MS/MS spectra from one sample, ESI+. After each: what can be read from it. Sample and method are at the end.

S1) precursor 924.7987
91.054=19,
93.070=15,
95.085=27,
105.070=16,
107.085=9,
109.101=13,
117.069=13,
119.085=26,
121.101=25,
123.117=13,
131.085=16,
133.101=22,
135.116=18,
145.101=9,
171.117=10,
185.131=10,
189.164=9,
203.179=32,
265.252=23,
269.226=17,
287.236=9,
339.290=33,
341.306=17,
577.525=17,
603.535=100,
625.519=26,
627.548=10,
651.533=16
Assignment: [M+NH4]+ of TG 56:6, C59H102O6 (rule-based lipid annotation). Observed at 1649 s.
Fragment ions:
  651.533 C43H71O4+
  625.519 C41H69O4+
  603.535 C39H71O4+
  341.306 C21H41O3+
  339.290 C21H39O3+
  287.236 C20H31O+
  269.226 C20H29+
  265.252 C18H33O+
  203.179 C15H23+
  189.164 C14H21+
  171.117 C13H15+
  145.101 C11H13+
  135.116 C10H15+
  133.101 C10H13+
  131.085 C10H11+
  123.117 C9H15+
  121.101 C9H13+
  119.085 C9H11+
  117.069 C9H9+
  109.101 C8H13+
  107.085 C8H11+
  105.070 C8H9+
  95.085 C7H11+
  93.070 C7H9+
  91.054 C7H7+

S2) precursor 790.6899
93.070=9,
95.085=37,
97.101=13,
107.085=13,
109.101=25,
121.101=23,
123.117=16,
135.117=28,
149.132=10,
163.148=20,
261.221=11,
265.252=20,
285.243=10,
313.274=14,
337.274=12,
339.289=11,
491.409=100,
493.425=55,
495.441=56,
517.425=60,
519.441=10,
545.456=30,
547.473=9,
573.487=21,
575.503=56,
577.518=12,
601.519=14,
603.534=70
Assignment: [M+NH4]+ of TG 46:3, C49H88O6 (rule-based lipid annotation). Observed at 1566 s.
Fragment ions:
  603.534 C39H71O4+
  601.519 C39H69O4+
  577.518 C37H69O4+
  575.503 C37H67O4+
  573.487 C37H65O4+
  547.473 C35H63O4+
  545.456 C35H61O4+
  519.441 C33H59O4+
  517.425 C33H57O4+
  495.441 C31H59O4+
  493.425 C31H57O4+
  491.409 C31H55O4+
  339.289 C21H39O3+
  337.274 C21H37O3+
  313.274 C19H37O3+
  285.243 C17H33O3+
  265.252 C18H33O+
  261.221 C18H29O+
  163.148 C12H19+
  149.132 C11H17+
  135.117 C10H15+
  123.117 C9H15+
  121.101 C9H13+
  109.101 C8H13+
  107.085 C8H11+
  97.101 C7H13+
  95.085 C7H11+
  93.070 C7H9+

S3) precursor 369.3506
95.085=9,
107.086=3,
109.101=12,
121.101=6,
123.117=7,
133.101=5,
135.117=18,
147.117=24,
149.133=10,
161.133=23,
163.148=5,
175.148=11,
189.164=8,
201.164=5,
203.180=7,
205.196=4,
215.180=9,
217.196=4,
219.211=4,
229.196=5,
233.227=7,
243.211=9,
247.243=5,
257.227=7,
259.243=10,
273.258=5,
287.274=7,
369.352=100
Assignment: Composition C27H45+; not identified further. Class: Steroids and steroid derivatives. Observed at 1648 s.
Fragment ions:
  369.352 precursor
  287.274 C21H35+
  273.258 C20H33+
  259.243 C19H31+
  257.227 C19H29+
  247.243 C18H31+
  243.211 C18H27+
  233.227 C17H29+
  229.196 C17H25+
  219.211 C16H27+
  217.196 C16H25+
  215.180 C16H23+
  205.196 C15H25+
  203.180 C15H23+
  201.164 C15H21+
  189.164 C14H21+
  175.148 C13H19+
  163.148 C12H19+
  161.133 C12H17+
  149.133 C11H17+
  147.117 C11H15+
  135.117 C10H15+
  133.101 C10H13+
  123.117 C9H15+
  121.101 C9H13+
  109.101 C8H13+
  107.086 C8H11+
  95.085 C7H11+

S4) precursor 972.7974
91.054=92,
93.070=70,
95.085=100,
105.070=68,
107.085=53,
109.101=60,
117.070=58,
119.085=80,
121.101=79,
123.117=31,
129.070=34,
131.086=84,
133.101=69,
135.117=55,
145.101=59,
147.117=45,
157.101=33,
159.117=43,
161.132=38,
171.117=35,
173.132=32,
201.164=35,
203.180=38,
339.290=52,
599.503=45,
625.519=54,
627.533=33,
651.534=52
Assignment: [M+NH4]+ of TG 60:10, C63H102O6 (rule-based lipid annotation). Sum composition; the individual chains are not resolved. Observed at 1609 s.
Fragment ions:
  651.534 C43H71O4+
  627.533 C41H71O4+
  625.519 C41H69O4+
  599.503 C39H67O4+
  339.290 C21H39O3+
  203.180 C15H23+
  201.164 C15H21+
  173.132 C13H17+
  171.117 C13H15+
  161.132 C12H17+
  159.117 C12H15+
  157.101 C12H13+
  147.117 C11H15+
  145.101 C11H13+
  135.117 C10H15+
  133.101 C10H13+
  131.086 C10H11+
  129.070 C10H9+
  123.117 C9H15+
  121.101 C9H13+
  119.085 C9H11+
  117.070 C9H9+
  109.101 C8H13+
  107.085 C8H11+
  105.070 C8H9+
  95.085 C7H11+
  93.070 C7H9+
  91.054 C7H7+

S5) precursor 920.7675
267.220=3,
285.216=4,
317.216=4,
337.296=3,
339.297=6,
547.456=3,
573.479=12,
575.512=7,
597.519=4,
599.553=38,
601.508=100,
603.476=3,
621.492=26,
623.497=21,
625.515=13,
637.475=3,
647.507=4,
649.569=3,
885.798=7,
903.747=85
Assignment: Composition C59H102NO6+; not identified further. Class: Glycerolipids. Observed at 1599 s.
Fragment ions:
  903.747 C59H99O6+
  601.508 C38H67NO4+•
  599.553 C44H71+

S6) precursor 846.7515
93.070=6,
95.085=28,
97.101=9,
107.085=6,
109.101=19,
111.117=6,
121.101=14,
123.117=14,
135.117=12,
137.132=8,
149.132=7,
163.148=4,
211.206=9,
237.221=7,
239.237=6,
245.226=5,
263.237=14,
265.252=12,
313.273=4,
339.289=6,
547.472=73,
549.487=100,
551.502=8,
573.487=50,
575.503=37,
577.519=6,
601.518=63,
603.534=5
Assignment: triacylglycerol; TG 50:3; C53H96O6; [M+NH4]+. Observed at 1629 s.
Fragment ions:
  603.534 C39H71O4+
  601.518 C39H69O4+
  577.519 C37H69O4+
  575.503 C37H67O4+
  573.487 C37H65O4+
  551.502 C35H67O4+
  549.487 C35H65O4+
  547.472 C35H63O4+
  339.289 C21H39O3+
  313.273 C19H37O3+
  265.252 C18H33O+
  263.237 C18H31O+
  245.226 C18H29+
  239.237 C16H31O+
  237.221 C16H29O+
  211.206 C14H27O+
  163.148 C12H19+
  149.132 C11H17+
  137.132 C10H17+
  135.117 C10H15+
  123.117 C9H15+
  121.101 C9H13+
  111.117 C8H15+
  109.101 C8H13+
  107.085 C8H11+
  97.101 C7H13+
  95.085 C7H11+
  93.070 C7H9+

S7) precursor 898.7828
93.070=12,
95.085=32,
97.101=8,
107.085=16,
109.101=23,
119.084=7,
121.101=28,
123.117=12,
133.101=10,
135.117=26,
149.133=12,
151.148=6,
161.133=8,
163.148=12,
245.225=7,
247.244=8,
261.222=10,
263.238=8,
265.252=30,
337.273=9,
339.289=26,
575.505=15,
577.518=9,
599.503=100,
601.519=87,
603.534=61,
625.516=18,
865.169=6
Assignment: triacylglycerol; TG 54:5; C57H100O6; [M+NH4]+. Observed at 1637 s.
Fragment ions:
  625.516 C41H69O4+
  603.534 C39H71O4+
  601.519 C39H69O4+
  599.503 C39H67O4+
  577.518 C37H69O4+
  575.505 C37H67O4+
  339.289 C21H39O3+
  337.273 C21H37O3+
  265.252 C18H33O+
  261.222 C18H29O+
  245.225 C18H29+
  163.148 C12H19+
  161.133 C12H17+
  151.148 C11H19+
  149.133 C11H17+
  135.117 C10H15+
  133.101 C10H13+
  123.117 C9H15+
  121.101 C9H13+
  109.101 C8H13+
  107.085 C8H11+
  97.101 C7H13+
  95.085 C7H11+
  93.070 C7H9+

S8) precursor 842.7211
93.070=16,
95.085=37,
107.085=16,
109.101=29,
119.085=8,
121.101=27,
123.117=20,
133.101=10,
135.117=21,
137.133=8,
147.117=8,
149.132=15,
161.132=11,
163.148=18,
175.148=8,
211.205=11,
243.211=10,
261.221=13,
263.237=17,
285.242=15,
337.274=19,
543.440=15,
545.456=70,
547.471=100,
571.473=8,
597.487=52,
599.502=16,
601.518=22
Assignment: triacylglycerol; TG 50:5; C53H92O6; [M+NH4]+. Observed at 1575 s.
Fragment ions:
  601.518 C39H69O4+
  599.502 C39H67O4+
  597.487 C39H65O4+
  571.473 C37H63O4+
  547.471 C35H63O4+
  545.456 C35H61O4+
  543.440 C35H59O4+
  337.274 C21H37O3+
  285.242 C17H33O3+
  263.237 C18H31O+
  261.221 C18H29O+
  243.211 C18H27+
  211.205 C14H27O+
  175.148 C13H19+
  163.148 C12H19+
  161.132 C12H17+
  149.132 C11H17+
  147.117 C11H15+
  137.133 C10H17+
  135.117 C10H15+
  133.101 C10H13+
  123.117 C9H15+
  121.101 C9H13+
  119.085 C9H11+
  109.101 C8H13+
  107.085 C8H11+
  95.085 C7H11+
  93.070 C7H9+

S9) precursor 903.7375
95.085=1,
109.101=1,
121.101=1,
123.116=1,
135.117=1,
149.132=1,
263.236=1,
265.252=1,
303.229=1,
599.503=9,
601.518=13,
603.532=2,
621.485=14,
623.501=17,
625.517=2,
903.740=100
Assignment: Likely formula C57H100O6 ([M+Na]+, ion C57H100NaO6+). Class: Glycerolipids. Observed at 1630 s.
Fragment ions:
  903.740 precursor
  303.229 C18H32NaO2+
  265.252 C18H33O+
  263.236 C18H31O+
  135.117 C10H15+
  123.116 C9H15+
  121.101 C9H13+
  109.101 C8H13+
  95.085 C7H11+

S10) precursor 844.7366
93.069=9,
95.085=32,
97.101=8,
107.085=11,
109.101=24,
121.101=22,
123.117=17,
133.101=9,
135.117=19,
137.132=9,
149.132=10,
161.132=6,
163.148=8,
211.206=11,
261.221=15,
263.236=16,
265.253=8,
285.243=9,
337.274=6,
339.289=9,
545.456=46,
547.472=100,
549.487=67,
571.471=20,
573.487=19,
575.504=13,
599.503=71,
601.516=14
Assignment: [M+NH4]+ of TG 50:4, C53H94O6 (rule-based lipid annotation). Observed at 1601 s.
Fragment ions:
  601.516 C39H69O4+
  599.503 C39H67O4+
  575.504 C37H67O4+
  573.487 C37H65O4+
  571.471 C37H63O4+
  549.487 C35H65O4+
  547.472 C35H63O4+
  545.456 C35H61O4+
  339.289 C21H39O3+
  337.274 C21H37O3+
  285.243 C17H33O3+
  265.253 C18H33O+
  263.236 C18H31O+
  261.221 C18H29O+
  211.206 C14H27O+
  163.148 C12H19+
  161.132 C12H17+
  149.132 C11H17+
  137.132 C10H17+
  135.117 C10H15+
  133.101 C10H13+
  123.117 C9H15+
  121.101 C9H13+
  109.101 C8H13+
  107.085 C8H11+
  97.101 C7H13+
  95.085 C7H11+
  93.069 C7H9+

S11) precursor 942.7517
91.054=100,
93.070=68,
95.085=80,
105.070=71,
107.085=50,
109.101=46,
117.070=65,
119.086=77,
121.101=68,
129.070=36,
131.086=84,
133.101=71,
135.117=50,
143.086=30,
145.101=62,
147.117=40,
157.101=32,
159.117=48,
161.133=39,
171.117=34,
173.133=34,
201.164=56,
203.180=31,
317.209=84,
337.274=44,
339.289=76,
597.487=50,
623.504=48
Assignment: triacylglycerol; TG 58:11; C61H96O6; [M+NH4]+. Observed at 1563 s.
Fragment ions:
  623.504 C41H67O4+
  597.487 C39H65O4+
  339.289 C21H39O3+
  337.274 C21H37O3+
  203.180 C15H23+
  201.164 C15H21+
  173.133 C13H17+
  171.117 C13H15+
  161.133 C12H17+
  159.117 C12H15+
  157.101 C12H13+
  147.117 C11H15+
  145.101 C11H13+
  143.086 C11H11+
  135.117 C10H15+
  133.101 C10H13+
  131.086 C10H11+
  129.070 C10H9+
  121.101 C9H13+
  119.086 C9H11+
  117.070 C9H9+
  109.101 C8H13+
  107.085 C8H11+
  105.070 C8H9+
  95.085 C7H11+
  93.070 C7H9+
  91.054 C7H7+

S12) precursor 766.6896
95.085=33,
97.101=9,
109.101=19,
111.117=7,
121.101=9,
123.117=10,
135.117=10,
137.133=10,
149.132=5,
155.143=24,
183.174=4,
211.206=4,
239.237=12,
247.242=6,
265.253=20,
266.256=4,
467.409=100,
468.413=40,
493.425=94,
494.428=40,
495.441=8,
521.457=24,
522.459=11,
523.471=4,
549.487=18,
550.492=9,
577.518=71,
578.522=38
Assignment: Lipid: TG 44:1 (C47H88O6, [M+NH4]+). Only the total of carbons and double bonds is known. Observed at 1587 s.
Fragment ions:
  577.518 C37H69O4+
  549.487 C35H65O4+
  523.471 C33H63O4+
  521.457 C33H61O4+
  495.441 C31H59O4+
  493.425 C31H57O4+
  467.409 C29H55O4+
  265.253 C18H33O+
  247.242 C18H31+
  239.237 C16H31O+
  183.174 C12H23O+
  155.143 C10H19O+
  149.132 C11H17+
  137.133 C10H17+
  135.117 C10H15+
  123.117 C9H15+
  121.101 C9H13+
  111.117 C8H15+
  109.101 C8H13+
  97.101 C7H13+
  95.085 C7H11+

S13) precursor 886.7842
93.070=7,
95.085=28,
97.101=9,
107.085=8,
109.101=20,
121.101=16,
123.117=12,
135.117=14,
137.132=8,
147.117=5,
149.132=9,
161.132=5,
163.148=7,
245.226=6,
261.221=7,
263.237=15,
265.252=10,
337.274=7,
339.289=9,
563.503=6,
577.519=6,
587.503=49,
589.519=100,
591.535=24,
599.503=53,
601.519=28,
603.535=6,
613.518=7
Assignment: Level 3: TG 53:4 | C56H100O6 | [M+NH4]+. Observed at 1647 s.
Fragment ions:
  613.518 C40H69O4+
  603.535 C39H71O4+
  601.519 C39H69O4+
  599.503 C39H67O4+
  591.535 C38H71O4+
  589.519 C38H69O4+
  587.503 C38H67O4+
  577.519 C37H69O4+
  563.503 C36H67O4+
  339.289 C21H39O3+
  337.274 C21H37O3+
  265.252 C18H33O+
  263.237 C18H31O+
  261.221 C18H29O+
  245.226 C18H29+
  163.148 C12H19+
  161.132 C12H17+
  149.132 C11H17+
  147.117 C11H15+
  137.132 C10H17+
  135.117 C10H15+
  123.117 C9H15+
  121.101 C9H13+
  109.101 C8H13+
  107.085 C8H11+
  97.101 C7H13+
  95.085 C7H11+
  93.070 C7H9+

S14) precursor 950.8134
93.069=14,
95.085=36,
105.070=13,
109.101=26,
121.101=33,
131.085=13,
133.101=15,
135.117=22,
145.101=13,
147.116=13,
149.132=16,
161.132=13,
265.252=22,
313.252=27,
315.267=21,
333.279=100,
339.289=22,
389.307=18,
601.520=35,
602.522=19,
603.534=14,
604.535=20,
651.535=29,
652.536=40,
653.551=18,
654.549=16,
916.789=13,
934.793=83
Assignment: triacylglycerol; TG 58:7; C61H104O6; [M+NH4]+. Observed at 1642 s.
Fragment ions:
  916.789 C61H104O5+•
  653.551 C43H73O4+
  651.535 C43H71O4+
  603.534 C39H71O4+
  601.520 C39H69O4+
  389.307 C28H39N+•
  339.289 C21H39O3+
  333.279 C22H37O2+
  315.267 C22H35O+
  313.252 C22H33O+
  265.252 C18H33O+
  161.132 C12H17+
  149.132 C11H17+
  147.116 C11H15+
  145.101 C11H13+
  135.117 C10H15+
  133.101 C10H13+
  131.085 C10H11+
  121.101 C9H13+
  109.101 C8H13+
  105.070 C8H9+
  95.085 C7H11+
  93.069 C7H9+

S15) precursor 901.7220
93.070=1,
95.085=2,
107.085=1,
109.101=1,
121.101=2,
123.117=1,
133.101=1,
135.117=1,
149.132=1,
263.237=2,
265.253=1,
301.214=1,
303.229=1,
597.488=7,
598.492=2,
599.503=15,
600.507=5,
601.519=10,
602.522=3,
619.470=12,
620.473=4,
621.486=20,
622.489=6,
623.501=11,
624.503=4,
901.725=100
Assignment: Likely formula C57H98O6 ([M+Na]+, ion C57H98NaO6+). Class: Glycerolipids. Observed at 1605 s.
Fragment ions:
  901.725 precursor
  599.503 C39H67O4+
  597.488 C39H65O4+
  303.229 C18H32NaO2+
  301.214 C18H30NaO2+
  265.253 C18H33O+
  263.237 C18H31O+
  135.117 C10H15+
  123.117 C9H15+
  121.101 C9H13+
  109.101 C8H13+
  107.085 C8H11+
  95.085 C7H11+
  93.070 C7H9+

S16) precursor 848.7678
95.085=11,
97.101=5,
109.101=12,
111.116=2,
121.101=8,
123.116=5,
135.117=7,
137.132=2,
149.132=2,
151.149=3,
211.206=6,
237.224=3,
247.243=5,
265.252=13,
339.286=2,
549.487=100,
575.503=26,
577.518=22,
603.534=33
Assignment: Level 3: TG 50:2 | C53H98O6 | [M+NH4]+. Observed at 1647 s.
Fragment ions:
  603.534 C39H71O4+
  577.518 C37H69O4+
  575.503 C37H67O4+
  549.487 C35H65O4+
  265.252 C18H33O+
  247.243 C18H31+
  211.206 C14H27O+
  135.117 C10H15+
  123.116 C9H15+
  121.101 C9H13+
  109.101 C8H13+
  97.101 C7H13+
  95.085 C7H11+

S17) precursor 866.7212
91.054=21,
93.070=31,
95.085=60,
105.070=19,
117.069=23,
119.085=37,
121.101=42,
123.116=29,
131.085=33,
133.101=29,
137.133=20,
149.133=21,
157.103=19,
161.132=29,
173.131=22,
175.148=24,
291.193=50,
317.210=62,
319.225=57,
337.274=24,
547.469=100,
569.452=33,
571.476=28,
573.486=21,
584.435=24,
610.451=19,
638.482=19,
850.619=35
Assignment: Tentative composition C55H96NO6+. Observed at 1558 s.
Fragment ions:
  573.486 C37H65O4+
  547.469 C35H63O4+
  337.274 C21H37O3+
  319.225 C20H31O3+
  317.210 C20H29O3+
  175.148 C13H19+
  161.132 C12H17+
  149.133 C11H17+
  137.133 C10H17+
  133.101 C10H13+
  131.085 C10H11+
  123.116 C9H15+
  121.101 C9H13+
  119.085 C9H11+
  117.069 C9H9+
  105.070 C8H9+
  95.085 C7H11+
  93.070 C7H9+
  91.054 C7H7+

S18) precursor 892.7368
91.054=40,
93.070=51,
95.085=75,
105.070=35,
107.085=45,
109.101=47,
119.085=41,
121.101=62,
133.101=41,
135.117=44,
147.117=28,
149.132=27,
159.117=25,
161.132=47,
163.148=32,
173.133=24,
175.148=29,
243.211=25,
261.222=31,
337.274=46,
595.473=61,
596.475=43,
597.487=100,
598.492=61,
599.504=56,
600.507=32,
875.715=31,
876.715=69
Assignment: triacylglycerol; TG 54:8; C57H94O6; [M+NH4]+. Only the total of carbons and double bonds is known. Observed at 1557 s.
Fragment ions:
  875.715 C57H95O6+
  599.504 C39H67O4+
  597.487 C39H65O4+
  595.473 C39H63O4+
  337.274 C21H37O3+
  261.222 C18H29O+
  243.211 C18H27+
  175.148 C13H19+
  173.133 C13H17+
  163.148 C12H19+
  161.132 C12H17+
  159.117 C12H15+
  149.132 C11H17+
  147.117 C11H15+
  135.117 C10H15+
  133.101 C10H13+
  121.101 C9H13+
  119.085 C9H11+
  109.101 C8H13+
  107.085 C8H11+
  105.070 C8H9+
  95.085 C7H11+
  93.070 C7H9+
  91.054 C7H7+

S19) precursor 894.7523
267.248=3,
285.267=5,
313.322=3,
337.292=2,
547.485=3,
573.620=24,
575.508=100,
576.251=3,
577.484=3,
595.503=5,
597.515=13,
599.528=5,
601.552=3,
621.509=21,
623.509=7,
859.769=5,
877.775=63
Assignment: Composition C57H100NO6+; not identified further. Class: Glycerolipids. Observed at 1594 s.
Fragment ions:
  621.509 C38H69O6+
  575.508 C40H65NO+•

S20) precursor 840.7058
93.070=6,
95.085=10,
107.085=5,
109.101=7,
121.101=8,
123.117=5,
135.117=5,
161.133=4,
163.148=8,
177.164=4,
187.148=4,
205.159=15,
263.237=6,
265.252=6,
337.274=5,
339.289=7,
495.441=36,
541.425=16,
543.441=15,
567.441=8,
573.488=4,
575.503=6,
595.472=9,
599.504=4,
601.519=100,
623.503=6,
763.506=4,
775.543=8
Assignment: [M+NH4]+ of TG 50:6, C53H90O6 (rule-based lipid annotation). Sum composition; the individual chains are not resolved. Observed at 1567 s.
Fragment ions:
  623.503 C41H67O4+
  601.519 C39H69O4+
  599.504 C39H67O4+
  595.472 C39H63O4+
  575.503 C37H67O4+
  573.488 C37H65O4+
  567.441 C37H59O4+
  543.441 C35H59O4+
  541.425 C35H57O4+
  495.441 C31H59O4+
  339.289 C21H39O3+
  337.274 C21H37O3+
  265.252 C18H33O+
  263.237 C18H31O+
  205.159 C14H21O+
  187.148 C14H19+
  177.164 C13H21+
  163.148 C12H19+
  135.117 C10H15+
  123.117 C9H15+
  121.101 C9H13+
  109.101 C8H13+
  107.085 C8H11+
  95.085 C7H11+
  93.070 C7H9+

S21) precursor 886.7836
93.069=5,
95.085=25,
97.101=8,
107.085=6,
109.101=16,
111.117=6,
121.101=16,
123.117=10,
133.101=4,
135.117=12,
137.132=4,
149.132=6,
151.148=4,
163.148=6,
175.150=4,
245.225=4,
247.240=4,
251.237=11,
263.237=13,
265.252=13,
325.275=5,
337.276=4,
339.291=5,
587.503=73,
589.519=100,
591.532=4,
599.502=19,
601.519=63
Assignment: Lipid: TG 53:4 (C56H100O6, [M+NH4]+). Observed at 1638 s.
Fragment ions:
  601.519 C39H69O4+
  599.502 C39H67O4+
  589.519 C38H69O4+
  587.503 C38H67O4+
  325.275 C20H37O3+
  265.252 C18H33O+
  263.237 C18H31O+
  251.237 C17H31O+
  163.148 C12H19+
  151.148 C11H19+
  149.132 C11H17+
  137.132 C10H17+
  135.117 C10H15+
  123.117 C9H15+
  121.101 C9H13+
  111.117 C8H15+
  109.101 C8H13+
  107.085 C8H11+
  97.101 C7H13+
  95.085 C7H11+
  93.069 C7H9+

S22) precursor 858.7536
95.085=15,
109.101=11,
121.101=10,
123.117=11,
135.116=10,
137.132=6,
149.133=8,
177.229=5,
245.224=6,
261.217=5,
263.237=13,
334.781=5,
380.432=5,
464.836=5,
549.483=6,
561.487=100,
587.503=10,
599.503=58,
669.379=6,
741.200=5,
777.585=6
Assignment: [M+NH4]+ of TG 51:4, C54H96O6 (rule-based lipid annotation). Observed at 1611 s.
Fragment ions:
  599.503 C39H67O4+
  587.503 C38H67O4+
  561.487 C36H65O4+
  263.237 C18H31O+
  149.133 C11H17+
  137.132 C10H17+
  135.116 C10H15+
  123.117 C9H15+
  121.101 C9H13+
  109.101 C8H13+
  95.085 C7H11+

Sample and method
Organism: Homo sapiens
Sample: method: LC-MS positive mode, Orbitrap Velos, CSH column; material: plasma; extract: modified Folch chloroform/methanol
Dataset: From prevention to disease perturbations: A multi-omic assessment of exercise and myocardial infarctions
